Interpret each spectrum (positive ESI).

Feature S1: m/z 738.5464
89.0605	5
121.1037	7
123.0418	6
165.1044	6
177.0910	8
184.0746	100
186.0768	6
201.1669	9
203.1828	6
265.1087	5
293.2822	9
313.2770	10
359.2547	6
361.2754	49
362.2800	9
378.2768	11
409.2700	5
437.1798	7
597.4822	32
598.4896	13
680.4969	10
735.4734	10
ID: Level 3: PC O-34:5 | C42H76NO7P | [M+H]+. RT 9.9 min.
Fragment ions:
- 177.0910: C11H13O2+
- 184.0746: C5H15NO4P+
- 313.2770: C22H35N+•
- 361.2754: C23H37O3+
- 378.2768: C19H41NO4P+
- 409.2700: C20H42O6P+

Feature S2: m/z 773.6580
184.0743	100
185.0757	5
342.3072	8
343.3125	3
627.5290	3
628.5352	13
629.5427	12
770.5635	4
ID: Fragments are those of a sphingomyelin. Mass fits SM 39:1;O2, C44H89N2O6P, as [M+H]+. Sum composition; the individual chains are not resolved. RT 9.9 min.
Fragment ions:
- 184.0743: C5H15NO4P+

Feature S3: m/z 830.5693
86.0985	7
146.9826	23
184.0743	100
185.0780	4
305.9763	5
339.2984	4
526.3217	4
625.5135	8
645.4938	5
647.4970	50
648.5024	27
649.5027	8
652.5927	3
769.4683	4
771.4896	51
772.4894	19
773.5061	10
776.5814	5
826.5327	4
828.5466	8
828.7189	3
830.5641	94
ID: Ion formula C46H82NNaO8P+; adduct and structure open. Class: Glycerophospholipids. RT 10.0 min.
Fragment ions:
- 146.9826: C2H5NaO4P+
- 772.4894: C42H72NNaO8P+ loss of C4H10
- 830.5641: C46H82NNaO8P+ (precursor)

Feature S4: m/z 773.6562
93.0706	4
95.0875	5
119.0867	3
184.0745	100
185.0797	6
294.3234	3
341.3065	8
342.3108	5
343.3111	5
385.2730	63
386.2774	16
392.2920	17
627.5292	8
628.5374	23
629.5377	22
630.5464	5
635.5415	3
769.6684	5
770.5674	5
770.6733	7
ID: [M+H]+ of SM 39:1;O2, C44H89N2O6P (rule-based lipid annotation). RT 10.2 min.
Fragment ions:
- 184.0745: C5H15NO4P+
- 341.3065: C21H41O3+
- 343.3111: C23H39N2+
- 392.2920: C20H43NO4P+
- 629.5377: C36H74N2O4P+ loss of C8H16O2

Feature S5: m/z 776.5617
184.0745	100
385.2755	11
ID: Ion formula C45H79NO7P+; adduct and structure open. RT 10.5 min.
Fragment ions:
- 184.0745: C5H15NO4P+
- 385.2755: C25H37O3+

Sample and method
Organism or sample type: Homo sapiens
Instrument: maXis
Preparation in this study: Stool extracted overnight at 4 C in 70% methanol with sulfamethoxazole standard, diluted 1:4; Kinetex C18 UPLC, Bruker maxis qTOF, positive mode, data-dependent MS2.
Sample: clinical group: inflammatory bowel disease; material: blood serum
Study: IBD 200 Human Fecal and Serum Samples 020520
Tags: human, fecal, IBD
Accession: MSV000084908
